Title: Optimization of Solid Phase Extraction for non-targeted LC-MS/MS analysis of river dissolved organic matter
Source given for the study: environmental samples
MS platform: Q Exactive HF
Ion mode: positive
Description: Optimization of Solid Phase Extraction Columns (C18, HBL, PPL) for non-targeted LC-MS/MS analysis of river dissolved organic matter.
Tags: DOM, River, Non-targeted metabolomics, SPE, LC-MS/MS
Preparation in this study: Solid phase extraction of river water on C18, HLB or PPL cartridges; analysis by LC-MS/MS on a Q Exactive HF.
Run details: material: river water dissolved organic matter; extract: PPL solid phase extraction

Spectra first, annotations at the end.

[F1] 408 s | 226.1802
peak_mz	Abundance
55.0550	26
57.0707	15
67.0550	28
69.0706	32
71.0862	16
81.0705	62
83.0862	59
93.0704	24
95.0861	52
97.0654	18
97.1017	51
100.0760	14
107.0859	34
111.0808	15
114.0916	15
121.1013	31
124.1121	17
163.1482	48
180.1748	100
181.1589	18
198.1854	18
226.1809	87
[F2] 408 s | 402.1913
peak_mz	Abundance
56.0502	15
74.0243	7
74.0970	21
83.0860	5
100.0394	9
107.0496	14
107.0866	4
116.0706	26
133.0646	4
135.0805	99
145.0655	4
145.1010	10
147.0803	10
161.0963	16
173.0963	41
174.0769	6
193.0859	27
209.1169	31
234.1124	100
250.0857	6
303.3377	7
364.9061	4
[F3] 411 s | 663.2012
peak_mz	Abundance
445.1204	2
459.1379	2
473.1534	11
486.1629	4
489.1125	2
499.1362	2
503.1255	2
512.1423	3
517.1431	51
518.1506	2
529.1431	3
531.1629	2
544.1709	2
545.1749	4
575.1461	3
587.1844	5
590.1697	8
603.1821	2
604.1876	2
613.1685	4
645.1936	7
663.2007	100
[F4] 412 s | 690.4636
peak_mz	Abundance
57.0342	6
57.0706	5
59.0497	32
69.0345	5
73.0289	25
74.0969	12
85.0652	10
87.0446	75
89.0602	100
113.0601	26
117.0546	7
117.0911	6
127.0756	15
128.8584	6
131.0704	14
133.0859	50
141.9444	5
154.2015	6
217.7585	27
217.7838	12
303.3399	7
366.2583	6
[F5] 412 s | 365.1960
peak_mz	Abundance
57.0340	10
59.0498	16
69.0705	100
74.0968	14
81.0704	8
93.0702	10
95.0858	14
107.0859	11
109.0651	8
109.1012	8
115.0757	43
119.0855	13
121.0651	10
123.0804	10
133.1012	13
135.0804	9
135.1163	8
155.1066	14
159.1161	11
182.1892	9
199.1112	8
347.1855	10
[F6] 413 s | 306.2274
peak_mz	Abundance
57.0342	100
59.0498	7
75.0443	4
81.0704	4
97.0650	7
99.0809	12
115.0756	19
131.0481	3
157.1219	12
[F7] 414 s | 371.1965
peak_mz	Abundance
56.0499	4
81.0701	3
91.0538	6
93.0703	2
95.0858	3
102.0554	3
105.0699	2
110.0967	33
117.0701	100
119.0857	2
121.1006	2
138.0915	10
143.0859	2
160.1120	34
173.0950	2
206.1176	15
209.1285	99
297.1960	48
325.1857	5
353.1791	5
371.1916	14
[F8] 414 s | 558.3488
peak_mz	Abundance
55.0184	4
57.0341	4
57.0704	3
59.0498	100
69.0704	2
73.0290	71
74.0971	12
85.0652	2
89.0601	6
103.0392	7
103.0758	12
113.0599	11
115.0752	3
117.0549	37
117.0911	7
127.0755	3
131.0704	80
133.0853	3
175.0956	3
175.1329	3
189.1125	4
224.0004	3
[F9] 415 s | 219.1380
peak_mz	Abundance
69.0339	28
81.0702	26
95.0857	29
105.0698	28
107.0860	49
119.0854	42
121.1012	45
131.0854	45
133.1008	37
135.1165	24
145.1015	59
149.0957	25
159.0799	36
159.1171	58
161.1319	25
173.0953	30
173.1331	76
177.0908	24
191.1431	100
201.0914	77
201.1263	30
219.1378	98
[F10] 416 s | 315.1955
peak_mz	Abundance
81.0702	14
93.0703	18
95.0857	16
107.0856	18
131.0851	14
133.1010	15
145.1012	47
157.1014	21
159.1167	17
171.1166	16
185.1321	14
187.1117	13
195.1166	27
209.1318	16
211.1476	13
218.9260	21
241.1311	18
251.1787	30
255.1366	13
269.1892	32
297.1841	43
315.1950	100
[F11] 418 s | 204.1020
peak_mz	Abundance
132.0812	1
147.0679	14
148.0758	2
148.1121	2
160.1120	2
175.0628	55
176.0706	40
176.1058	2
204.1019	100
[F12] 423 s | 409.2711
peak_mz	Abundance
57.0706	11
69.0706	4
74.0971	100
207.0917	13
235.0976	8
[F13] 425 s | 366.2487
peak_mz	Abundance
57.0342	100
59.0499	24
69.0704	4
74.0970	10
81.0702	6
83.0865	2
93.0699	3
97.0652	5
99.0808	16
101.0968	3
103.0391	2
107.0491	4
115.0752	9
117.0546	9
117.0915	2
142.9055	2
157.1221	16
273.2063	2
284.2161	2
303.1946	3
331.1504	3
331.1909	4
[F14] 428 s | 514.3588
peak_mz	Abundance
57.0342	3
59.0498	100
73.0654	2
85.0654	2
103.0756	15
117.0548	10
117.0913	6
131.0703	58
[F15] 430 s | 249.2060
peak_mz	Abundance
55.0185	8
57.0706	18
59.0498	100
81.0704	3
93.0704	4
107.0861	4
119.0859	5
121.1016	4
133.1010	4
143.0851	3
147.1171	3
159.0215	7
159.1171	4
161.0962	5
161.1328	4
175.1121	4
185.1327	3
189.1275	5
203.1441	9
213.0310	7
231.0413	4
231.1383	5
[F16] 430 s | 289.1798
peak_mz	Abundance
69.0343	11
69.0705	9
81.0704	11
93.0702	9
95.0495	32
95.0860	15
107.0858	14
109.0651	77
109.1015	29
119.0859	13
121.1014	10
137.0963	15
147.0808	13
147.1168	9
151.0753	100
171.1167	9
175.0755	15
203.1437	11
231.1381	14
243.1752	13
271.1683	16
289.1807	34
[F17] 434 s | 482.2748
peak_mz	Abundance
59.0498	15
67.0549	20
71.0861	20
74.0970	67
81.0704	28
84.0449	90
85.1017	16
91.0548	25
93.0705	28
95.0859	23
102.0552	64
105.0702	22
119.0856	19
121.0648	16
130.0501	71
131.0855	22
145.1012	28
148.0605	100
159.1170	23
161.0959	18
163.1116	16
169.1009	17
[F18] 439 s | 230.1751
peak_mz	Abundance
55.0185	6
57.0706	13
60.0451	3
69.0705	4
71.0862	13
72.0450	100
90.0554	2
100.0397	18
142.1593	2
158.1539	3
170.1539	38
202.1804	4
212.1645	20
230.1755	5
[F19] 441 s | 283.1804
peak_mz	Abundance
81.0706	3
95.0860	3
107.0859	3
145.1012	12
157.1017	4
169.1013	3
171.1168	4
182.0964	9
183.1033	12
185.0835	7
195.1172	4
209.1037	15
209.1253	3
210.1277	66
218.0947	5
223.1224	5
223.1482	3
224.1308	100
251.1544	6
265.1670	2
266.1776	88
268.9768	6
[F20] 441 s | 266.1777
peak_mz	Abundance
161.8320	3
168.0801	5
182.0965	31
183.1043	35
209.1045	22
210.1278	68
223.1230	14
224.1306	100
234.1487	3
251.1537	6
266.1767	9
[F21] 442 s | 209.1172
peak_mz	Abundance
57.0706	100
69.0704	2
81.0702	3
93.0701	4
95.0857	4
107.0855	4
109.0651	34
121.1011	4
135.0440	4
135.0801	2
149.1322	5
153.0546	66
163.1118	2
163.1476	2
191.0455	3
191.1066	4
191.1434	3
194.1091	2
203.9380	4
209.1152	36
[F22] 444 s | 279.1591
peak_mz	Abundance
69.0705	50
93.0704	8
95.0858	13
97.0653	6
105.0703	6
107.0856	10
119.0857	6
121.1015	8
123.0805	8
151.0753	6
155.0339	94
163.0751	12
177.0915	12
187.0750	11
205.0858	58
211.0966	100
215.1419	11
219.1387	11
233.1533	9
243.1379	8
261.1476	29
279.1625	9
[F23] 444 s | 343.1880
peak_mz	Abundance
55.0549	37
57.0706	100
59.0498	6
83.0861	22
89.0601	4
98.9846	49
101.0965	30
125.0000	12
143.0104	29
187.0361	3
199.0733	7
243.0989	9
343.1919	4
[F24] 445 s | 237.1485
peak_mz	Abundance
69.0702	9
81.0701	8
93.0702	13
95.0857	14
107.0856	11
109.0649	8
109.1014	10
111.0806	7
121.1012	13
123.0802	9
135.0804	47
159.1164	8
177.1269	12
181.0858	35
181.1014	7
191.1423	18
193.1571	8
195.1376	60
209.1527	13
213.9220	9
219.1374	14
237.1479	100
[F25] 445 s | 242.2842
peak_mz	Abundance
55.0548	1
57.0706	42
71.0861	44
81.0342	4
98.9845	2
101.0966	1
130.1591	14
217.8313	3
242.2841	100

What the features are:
F1 (226.1802): The ion is C13H24NO2+.
F2 (402.1913): Ion C22H28NO6+, likely [M+H]+ of C22H27NO6; structure open. Likely class: Benzene and substituted derivatives. Confidence 0.93.
Candidates for C22H27NO6 [M+H]+, with the chance of each: CC(C)(c1ccc(OCC(O)CO)cc1)c1ccc(OCC2CNC(=O)O2)cc1 (in silico) (0.22) | not listed (0.78)
F3 (663.2012): Not annotated.
F4 (690.4636): Ion C32H68NO14+, likely [M+NH4]+ of C32H64O14; structure open.
F5 (365.1960): Ion C20H29O6+, likely [M+H]+ of C20H28O6; structure open.
F6 (306.2274): Ion C15H32NO5+, likely [M+NH4]+ of C15H28O5; structure open.
F7 (371.1965): Fragments: 297.1960 C19H25N2O+, 209.1285 C11H17N2O2+, 160.1120 C11H14N+, 117.0701 C9H9+. The ion is C21H27N2O4+. Likely class: Carboxylic acids and derivatives. Confidence 1.00.
F8 (558.3488): Assigned ions: 131.0704 C6H11O3+, 117.0549 C5H9O3+, 73.0290 C3H5O2+, 59.0498 C3H7O+. Ion C25H52NO12+, likely [M+NH4]+ of C25H48O12; structure open. Likely class: Carboxylic acids and derivatives. Confidence 0.95.
Candidates for C25H48O12 [M+NH4]+, with the chance of each: CCOC(=O)CCOCCOCCOCCOCCOCCOCCOCCOCC(=O)OC(C)(C)C (0.06) | CCOC(=O)COCCOCCOCCOCCOCCOCCOCCOCCC(=O)OC(C)(C)C (in silico) (0.05) | not listed (0.89)
F9 (219.1380): The ion is C14H19O2+.
F10 (315.1955): The ion is C20H27O3+.
Candidates, with the chance of each: CC(C)(O)c1ccc2c(c1)C(O)CC1C(C)(C(=O)O)CCCC21C as [M+H-H2O]+ (0.27) | 15-Hydroxy-6-en-dehydroabietic acid, CC(C)(O)c1ccc2c(c1)C=CC1C(C)(C(=O)O)CCCC21C as [M+H]+ (0.04) | CC(C)(O)c1ccc2c(c1)CCC1C(C)(C(=O)O)CCC(O)C21C as [M+H-H2O]+ (0.03) | not listed (0.66)
F11 (204.1020): Fragment formulas: 176.0706 C10H10NO2+, 148.1121 C10H14N+. The ion is C12H14NO2+. Likely class: Coumarins and derivatives. Confidence 1.00.
F12 (409.2711): Unassigned.
F13 (366.2487): Ion C17H36NO7+, likely [M+NH4]+ of C17H32O7; structure open.
F14 (514.3588): Ion C24H52NO10+, likely [M+NH4]+ of C24H48O10; structure open.
Candidates for C24H48O10 [M+NH4]+, with the chance of each: CC(O)COC(C)COC(C)COC(C)COC(C)COC(C)COC(C)COC(C)C(=O)O (in silico) (0.16) | CC(O)COC(C)COC(C)COC(C)C(=O)OC(C)COC(C)COC(C)COC(C)CO (0.08) | CC(O)COC(C)COC(C)COC(C)COC(C)COC(C)COC(C)COCCC(=O)O (0.04) | not listed (0.72)
F15 (249.2060): Fragments: 133.1010 C10H13+, 119.0859 C9H11+, 59.0498 C3H7O+, 57.0706 C4H9+, 55.0185 C3H3O+. Ion C13H29O4+, likely [M+H]+ of C13H28O4; structure open. Likely class: Organooxygen compounds. Confidence 0.96.
F16 (289.1798): Peaks explained: 151.0753 C9H11O2+, 137.0963 C9H13O+, 109.1015 C8H13+, 109.0651 C7H9O+, 95.0860 C7H11+, 95.0495 C6H7O+. The ion is C18H25O3+. Confidence 1.00.
F17 (482.2748): Fragment formulas: 148.0605 C5H10NO4+, 130.0501 C5H8NO3+, 102.0552 C4H8NO2+, 93.0705 C7H9+, 84.0449 C4H6NO+, 74.0970 C4H12N+. The ion is C25H40NO8+. Confidence 1.00.
F18 (230.1751): Ion C12H24NO3+, likely [M+H]+ of C12H23NO3; structure open.
F19 (283.1804): Fragments: 210.1277 C15H16N+, 145.1012 C11H13+. Ion C18H23N2O+, likely [M+H]+ of C18H22N2O; structure open. Confidence 0.91.
Candidates for C18H22N2O [M+H]+, with the chance of each: C=C1c2[nH]c3ccccc3c2C2C(CC)C1CC[N+]2(C)[O-] (0.14) | not listed (0.86)
F20 (266.1777): No annotation.
F21 (209.1172): Ion C12H17O3+, likely [M+H]+ of C12H16O3; structure open. Likely class: Benzene and substituted derivatives.
F22 (279.1591): Ion C16H23O4+, likely [M+H]+ of C16H22O4; structure open. Confidence 0.92.
F23 (343.1880): Ion C14H32O7P+, likely [M+H]+ of C14H31O7P; structure open. Likely class: Organic phosphoric acids and derivatives.
Candidates for C14H31O7P [M+H]+, with the chance of each: bis(2-butoxyethyl) 2-hydroxyethyl phosphate, CCCCOCCOP(=O)(OCCO)OCCOCCCC (0.30) | CCCCOCCOCCOP(=O)(O)OCCOCCCC (in silico) (0.11) | not listed (0.59)
F24 (237.1485): The ion is C14H21O3+.
Candidates for C14H22O4 [M+H-H2O]+, with the chance of each: CCCCCc1oc(C(O)CC(=O)O)c(C)c1C (in silico) (0.13) | CCCCCc1oc(CCC(=O)O)c(CO)c1C (in silico) (0.03) | not listed (0.84)
F25 (242.2842): The ion is C16H36N+. Likely class: Organonitrogen compounds.
